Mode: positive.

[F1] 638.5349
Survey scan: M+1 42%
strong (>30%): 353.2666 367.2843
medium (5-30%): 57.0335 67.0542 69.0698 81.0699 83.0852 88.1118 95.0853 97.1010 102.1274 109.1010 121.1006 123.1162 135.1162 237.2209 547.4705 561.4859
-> Composition C38H72NO6+; not identified further. tR 21.0 min. CE 30.
Peak assignments: 57.0335 = C3H5O+ | 67.0542 = C5H7+ | 69.0698 = C5H9+ | 81.0699 = C6H9+ | 83.0852 = C6H11+ | 95.0853 = C7H11+ | 97.1010 = C7H13+ | 109.1010 = C8H13+ | 121.1006 = C9H13+ | 123.1162 = C9H15+ | 135.1162 = C10H15+ | 237.2209 = C16H29O+ | 353.2666 = C21H37O4+ | 367.2843 = C22H39O4+ | 547.4705 = C35H63O4+ (loss of C3H9NO2) | 561.4859 = C36H65O4+ (loss of C2H7NO2)

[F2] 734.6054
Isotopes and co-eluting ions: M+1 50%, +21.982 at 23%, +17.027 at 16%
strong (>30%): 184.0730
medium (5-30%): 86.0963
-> Level 3: PC O-33:0 | C41H84NO7P | [M+H]+. Only the total of carbons and double bonds is known. tR 21.0 min. CE 30.
Peak assignments: 86.0963 = C5H12N+ | 184.0730 = C5H15NO4P+

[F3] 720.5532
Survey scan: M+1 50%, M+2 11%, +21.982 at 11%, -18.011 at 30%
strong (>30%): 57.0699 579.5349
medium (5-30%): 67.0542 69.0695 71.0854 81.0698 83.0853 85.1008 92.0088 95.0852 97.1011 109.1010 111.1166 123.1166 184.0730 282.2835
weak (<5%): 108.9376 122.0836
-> Composition C39H79NO8P+; not identified further. tR 21.0 min. CE 30.
Peak assignments: 57.0699 = C4H9+ | 67.0542 = C5H7+ | 69.0695 = C5H9+ | 71.0854 = C5H11+ | 81.0698 = C6H9+ | 83.0853 = C6H11+ | 85.1008 = C6H13+ | 95.0852 = C7H11+ | 97.1011 = C7H13+ | 109.1010 = C8H13+ | 111.1166 = C8H15+ | 123.1166 = C9H15+ | 184.0730 = C5H15NO4P+ | 579.5349 = C37H71O4+

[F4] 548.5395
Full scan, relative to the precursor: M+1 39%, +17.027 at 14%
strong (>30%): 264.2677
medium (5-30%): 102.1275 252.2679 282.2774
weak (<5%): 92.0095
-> Lipid: Cer 18:1;O2/18:0 (C36H71NO3, [M+H-H2O]+). tR 21.0 min. CE 30.
Peak assignments: 102.1275 = C6H16N+ | 252.2679 = C17H34N+ | 264.2677 = C18H34N+

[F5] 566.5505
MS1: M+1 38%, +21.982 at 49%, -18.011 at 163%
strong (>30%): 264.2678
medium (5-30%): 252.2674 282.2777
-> ceramide; Cer 18:1;O2/18:0; C36H71NO3; [M+H]+. tR 21.0 min. CE 30.
Peak assignments: 252.2674 = C17H34N+ | 264.2678 = C18H34N+ | 282.2777 = C18H36NO+

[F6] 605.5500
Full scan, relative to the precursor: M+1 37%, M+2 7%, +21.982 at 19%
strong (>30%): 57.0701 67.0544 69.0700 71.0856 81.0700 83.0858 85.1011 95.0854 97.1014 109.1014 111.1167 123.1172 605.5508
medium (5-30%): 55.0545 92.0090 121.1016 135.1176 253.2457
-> Composition C39H73O4+; not identified further. tR 21.0 min. CE 30.
Peak assignments: 55.0545 = C4H7+ | 57.0701 = C4H9+ | 67.0544 = C5H7+ | 69.0700 = C5H9+ | 71.0856 = C5H11+ | 81.0700 = C6H9+ | 83.0858 = C6H11+ | 85.1011 = C6H13+ | 95.0854 = C7H11+ | 97.1014 = C7H13+ | 109.1014 = C8H13+ | 111.1167 = C8H15+ | 121.1016 = C9H13+ | 123.1172 = C9H15+ | 605.5508 = precursor

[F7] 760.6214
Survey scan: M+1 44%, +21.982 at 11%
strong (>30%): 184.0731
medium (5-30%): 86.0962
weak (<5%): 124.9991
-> Lipid: PC O-35:1 (C43H86NO7P, [M+H]+). tR 21.0 min. CE 30.
Peak assignments: 86.0962 = C5H12N+ | 184.0731 = C5H15NO4P+

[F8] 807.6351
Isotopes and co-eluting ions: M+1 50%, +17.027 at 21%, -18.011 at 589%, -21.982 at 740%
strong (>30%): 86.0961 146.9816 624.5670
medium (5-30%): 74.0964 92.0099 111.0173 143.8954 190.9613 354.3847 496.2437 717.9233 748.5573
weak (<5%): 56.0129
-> [M+Na]+ of SM 40:2;O2, C45H89N2O6P. tR 21.0 min. CE 30.
Peak assignments: 56.0129 = C2H2NO+ | 74.0964 = C4H12N+ | 86.0961 = C5H12N+ | 92.0099 = C3H3NNaO+ | 146.9816 = C2H5NaO4P+ | 624.5670 = C40H75NNaO2+ | 748.5573 = C42H80NNaO6P+ (loss of C3H9N)

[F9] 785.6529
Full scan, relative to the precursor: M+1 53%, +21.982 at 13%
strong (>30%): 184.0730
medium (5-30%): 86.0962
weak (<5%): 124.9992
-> sphingomyelin; SM 40:2;O2; C45H89N2O6P; [M+H]+. tR 21.0 min. CE 30.
Peak assignments: 86.0962 = C5H12N+ | 184.0730 = C5H15NO4P+

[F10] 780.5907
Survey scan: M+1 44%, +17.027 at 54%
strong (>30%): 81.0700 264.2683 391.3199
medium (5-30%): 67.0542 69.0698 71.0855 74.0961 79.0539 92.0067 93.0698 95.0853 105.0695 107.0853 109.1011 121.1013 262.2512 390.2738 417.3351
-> Composition C45H83NO7P+; not identified further. Likely class: Glycerophospholipids. tR 21.0 min. CE 30.
Peak assignments: 67.0542 = C5H7+ | 69.0698 = C5H9+ | 71.0855 = C5H11+ | 74.0961 = C4H12N+ | 79.0539 = C6H7+ | 81.0700 = C6H9+ | 93.0698 = C7H9+ | 95.0853 = C7H11+ | 105.0695 = C8H9+ | 107.0853 = C8H11+ | 109.1011 = C8H13+ | 121.1013 = C9H13+ | 264.2683 = C18H34N+ | 391.3199 = C25H43O3+ | 417.3351 = C27H45O3+

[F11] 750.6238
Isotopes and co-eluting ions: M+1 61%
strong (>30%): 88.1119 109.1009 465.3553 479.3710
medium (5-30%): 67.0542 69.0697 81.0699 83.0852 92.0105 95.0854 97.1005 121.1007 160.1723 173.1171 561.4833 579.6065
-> Best ion formula, uncertain: C45H84NO7+. tR 21.1 min. CE 30.
Peak assignments: 67.0542 = C5H7+ | 69.0697 = C5H9+ | 81.0699 = C6H9+ | 83.0852 = C6H11+ | 95.0854 = C7H11+ | 97.1005 = C7H13+ | 109.1009 = C8H13+ | 121.1007 = C9H13+ | 173.1171 = C9H17O3+ | 465.3553 = C28H49O5+ | 479.3710 = C29H51O5+ | 579.6065 = C39H79O2+

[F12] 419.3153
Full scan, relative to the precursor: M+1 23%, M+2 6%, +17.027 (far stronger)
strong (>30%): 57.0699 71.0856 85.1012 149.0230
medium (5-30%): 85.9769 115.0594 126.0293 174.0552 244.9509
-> Composition C26H43O4+; not identified further. Likely class: Benzene and substituted derivatives. tR 21.1 min. CE 30.
Peak assignments: 57.0699 = C4H9+ | 71.0856 = C5H11+ | 85.1012 = C6H13+ | 149.0230 = C8H5O3+

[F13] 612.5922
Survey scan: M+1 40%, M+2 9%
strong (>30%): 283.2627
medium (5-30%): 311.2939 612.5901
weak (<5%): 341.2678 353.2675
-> Best ion formula, uncertain: C38H78NO4+. tR 21.1 min. CE 30.
Peak assignments: 283.2627 = C18H35O2+ | 311.2939 = C20H39O2+ | 612.5901 = precursor

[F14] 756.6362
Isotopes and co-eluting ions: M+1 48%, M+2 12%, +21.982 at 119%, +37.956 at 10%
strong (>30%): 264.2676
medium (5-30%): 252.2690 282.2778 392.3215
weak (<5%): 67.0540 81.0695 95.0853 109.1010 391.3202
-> Lipid: HexCer 18:1;O2/20:0 (C44H85NO8, [M+H]+). tR 21.1 min. CE 30.
Peak assignments: 81.0695 = C6H9+ | 95.0853 = C7H11+ | 264.2676 = C18H34N+ | 282.2778 = C18H36NO+

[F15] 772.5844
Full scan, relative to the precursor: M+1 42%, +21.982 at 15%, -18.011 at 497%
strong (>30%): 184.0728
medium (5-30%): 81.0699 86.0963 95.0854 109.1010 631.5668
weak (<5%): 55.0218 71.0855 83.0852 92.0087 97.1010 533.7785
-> Composition C43H83NO8P+; not identified further. Likely class: Glycerophospholipids. tR 21.1 min. CE 30.
Peak assignments: 81.0699 = C6H9+ | 86.0963 = C5H12N+ | 95.0854 = C7H11+ | 109.1010 = C8H13+ | 184.0728 = C5H15NO4P+

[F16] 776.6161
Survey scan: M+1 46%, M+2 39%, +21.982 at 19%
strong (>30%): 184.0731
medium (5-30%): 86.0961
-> Level 3: PC 35:0 | C43H86NO8P | [M+H]+. Sum composition; the individual chains are not resolved. tR 21.1 min. CE 30.
Peak assignments: 86.0961 = C5H12N+ | 184.0731 = C5H15NO4P+

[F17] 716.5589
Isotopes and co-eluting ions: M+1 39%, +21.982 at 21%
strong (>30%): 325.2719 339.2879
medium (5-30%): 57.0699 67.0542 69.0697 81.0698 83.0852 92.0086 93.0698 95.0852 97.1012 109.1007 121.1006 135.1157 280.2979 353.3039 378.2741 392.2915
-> C40H79NO7P+; most likely C40H78NO7P as [M+H]+. No structure assigned. tR 21.2 min. CE 30.
Peak assignments: 57.0699 = C4H9+ | 67.0542 = C5H7+ | 69.0697 = C5H9+ | 81.0698 = C6H9+ | 83.0852 = C6H11+ | 93.0698 = C7H9+ | 95.0852 = C7H11+ | 97.1012 = C7H13+ | 109.1007 = C8H13+ | 121.1006 = C9H13+ | 135.1157 = C10H15+ | 325.2719 = C20H37O3+ | 339.2879 = C21H39O3+ | 353.3039 = C22H41O3+ | 392.2915 = C20H43NO4P+

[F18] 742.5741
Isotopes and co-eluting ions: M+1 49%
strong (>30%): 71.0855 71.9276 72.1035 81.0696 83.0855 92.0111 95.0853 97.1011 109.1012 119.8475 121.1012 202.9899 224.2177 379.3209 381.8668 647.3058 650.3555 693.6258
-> [M+H-H2O]+ of PE 37:1, C42H82NO8P. tR 21.2 min. CE 30.
Peak assignments: 71.0855 = C5H11+ | 81.0696 = C6H9+ | 83.0855 = C6H11+ | 95.0853 = C7H11+ | 97.1011 = C7H13+ | 109.1012 = C8H13+ | 121.1012 = C9H13+ | 379.3209 = C24H43O3+

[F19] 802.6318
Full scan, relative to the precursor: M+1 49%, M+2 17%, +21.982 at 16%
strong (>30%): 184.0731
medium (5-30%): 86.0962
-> [M+H]+ of PC 37:1, C45H88NO8P. tR 21.2 min. CE 30.
Peak assignments: 86.0962 = C5H12N+ | 184.0731 = C5H15NO4P+

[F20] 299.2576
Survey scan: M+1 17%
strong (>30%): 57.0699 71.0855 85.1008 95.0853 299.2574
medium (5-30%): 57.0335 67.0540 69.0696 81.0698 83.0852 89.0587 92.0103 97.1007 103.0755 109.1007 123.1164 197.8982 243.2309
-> Composition C18H35O3+; not identified further. Likely class: Glycerolipids. tR 21.2 min. CE 30.
Peak assignments: 57.0335 = C3H5O+ | 57.0699 = C4H9+ | 67.0540 = C5H7+ | 69.0696 = C5H9+ | 71.0855 = C5H11+ | 81.0698 = C6H9+ | 83.0852 = C6H11+ | 85.1008 = C6H13+ | 95.0853 = C7H11+ | 97.1007 = C7H13+ | 103.0755 = C5H11O2+ | 109.1007 = C8H13+ | 123.1164 = C9H15+ | 243.2309 = C15H31O2+ (loss of C3H4O) | 299.2574 = precursor

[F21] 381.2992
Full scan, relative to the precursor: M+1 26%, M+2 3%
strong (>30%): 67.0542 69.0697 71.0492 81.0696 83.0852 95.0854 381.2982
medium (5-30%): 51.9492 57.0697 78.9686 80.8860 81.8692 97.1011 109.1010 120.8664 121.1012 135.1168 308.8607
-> Composition C23H41O4+; not identified further. May be an in-source fragment. tR 21.2 min. CE 30.
Peak assignments: 57.0697 = C4H9+ | 67.0542 = C5H7+ | 69.0697 = C5H9+ | 71.0492 = C4H7O+ | 81.0696 = C6H9+ | 83.0852 = C6H11+ | 95.0854 = C7H11+ | 97.1011 = C7H13+ | 109.1010 = C8H13+ | 121.1012 = C9H13+ | 135.1168 = C10H15+ | 381.2982 = precursor

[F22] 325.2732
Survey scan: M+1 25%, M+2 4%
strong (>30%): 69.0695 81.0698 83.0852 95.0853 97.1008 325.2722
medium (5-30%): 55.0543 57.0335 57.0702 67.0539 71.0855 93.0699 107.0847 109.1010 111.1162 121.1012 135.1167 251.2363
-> Composition C20H37O3+; not identified further. tR 21.2 min. CE 30.
Peak assignments: 55.0543 = C4H7+ | 57.0335 = C3H5O+ | 57.0702 = C4H9+ | 67.0539 = C5H7+ | 69.0695 = C5H9+ | 71.0855 = C5H11+ | 81.0698 = C6H9+ | 83.0852 = C6H11+ | 93.0699 = C7H9+ | 95.0853 = C7H11+ | 97.1008 = C7H13+ | 107.0847 = C8H11+ | 109.1010 = C8H13+ | 111.1162 = C8H15+ | 121.1012 = C9H13+ | 135.1167 = C10H15+ | 251.2363 = C17H31O+ (loss of C3H6O2) | 325.2722 = precursor

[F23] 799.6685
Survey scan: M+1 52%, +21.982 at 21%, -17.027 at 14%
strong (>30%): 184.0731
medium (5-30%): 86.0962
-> sphingomyelin; SM 41:2;O2; C46H91N2O6P; [M+H]+. tR 21.2 min. CE 30.
Peak assignments: 86.0962 = C5H12N+ | 184.0731 = C5H15NO4P+

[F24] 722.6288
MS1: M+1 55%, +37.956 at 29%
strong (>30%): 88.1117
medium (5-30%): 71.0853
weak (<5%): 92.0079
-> Formula only (level 4): ion C44H84NO6+; adduct uncertain. tR 21.3 min. CE 30.
Peak assignments: 71.0853 = C5H11+

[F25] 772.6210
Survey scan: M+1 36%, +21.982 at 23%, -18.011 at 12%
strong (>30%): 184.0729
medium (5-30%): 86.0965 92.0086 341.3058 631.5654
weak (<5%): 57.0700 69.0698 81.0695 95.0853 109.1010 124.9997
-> [M+H]+ of PC O-36:2, C44H86NO7P (rule-based lipid annotation). tR 21.3 min. CE 30.
Peak assignments: 81.0695 = C6H9+ | 86.0965 = C5H12N+ | 109.1010 = C8H13+ | 184.0729 = C5H15NO4P+ | 631.5654 = C41H75O4+

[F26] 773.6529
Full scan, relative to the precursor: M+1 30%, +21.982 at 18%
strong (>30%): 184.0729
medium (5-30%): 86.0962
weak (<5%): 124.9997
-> Level 3: SM 39:1;O2 | C44H89N2O6P | [M+H]+. tR 21.3 min. CE 30.
Peak assignments: 86.0962 = C5H12N+ | 184.0729 = C5H15NO4P+

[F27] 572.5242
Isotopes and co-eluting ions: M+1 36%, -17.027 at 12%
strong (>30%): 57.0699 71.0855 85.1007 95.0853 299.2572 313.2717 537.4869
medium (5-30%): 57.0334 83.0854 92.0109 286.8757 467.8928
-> diacylglycerol; DG 15:0_16:0; C34H66O5; [M+NH4]+. tR 21.3 min. CE 30.
Peak assignments: 57.0334 = C3H5O+ | 57.0699 = C4H9+ | 71.0855 = C5H11+ | 83.0854 = C6H11+ | 85.1007 = C6H13+ | 95.0853 = C7H11+ | 299.2572 = C18H35O3+ | 537.4869 = C34H65O4+ (loss of H2O + NH3)

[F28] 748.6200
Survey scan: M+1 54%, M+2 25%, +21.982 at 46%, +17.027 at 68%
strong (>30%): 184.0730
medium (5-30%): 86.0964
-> Lipid: PC O-34:0 (C42H86NO7P, [M+H]+). Sum composition; the individual chains are not resolved. tR 21.3 min. CE 30.
Peak assignments: 86.0964 = C5H12N+ | 184.0730 = C5H15NO4P+

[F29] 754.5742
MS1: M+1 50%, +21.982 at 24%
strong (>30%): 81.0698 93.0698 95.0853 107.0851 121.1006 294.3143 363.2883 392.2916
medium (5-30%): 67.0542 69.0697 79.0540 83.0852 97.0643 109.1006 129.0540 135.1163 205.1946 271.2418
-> Composition C43H81NO7P+; not identified further. Likely class: Glycerophospholipids. tR 21.3 min. CE 30.
Peak assignments: 67.0542 = C5H7+ | 69.0697 = C5H9+ | 79.0540 = C6H7+ | 81.0698 = C6H9+ | 83.0852 = C6H11+ | 93.0698 = C7H9+ | 95.0853 = C7H11+ | 97.0643 = C6H9O+ | 107.0851 = C8H11+ | 109.1006 = C8H13+ | 121.1006 = C9H13+ | 129.0540 = C6H9O3+ | 135.1163 = C10H15+ | 205.1946 = C15H25+ | 271.2418 = C20H31+ | 294.3143 = C20H40N+ | 363.2883 = C23H39O3+ | 392.2916 = C20H43NO4P+

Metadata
Organism or sample type: Mus musculus
Acquired on: Thermo Q Exactive Orbitrap
Dose: 100 uM
Material: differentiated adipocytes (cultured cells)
Genotype: wild type
Strain: 3T3-L1
Time: 96 h
Treatment: odd-chain fatty acid mix (FA 15:0, FA 17:0)
Project: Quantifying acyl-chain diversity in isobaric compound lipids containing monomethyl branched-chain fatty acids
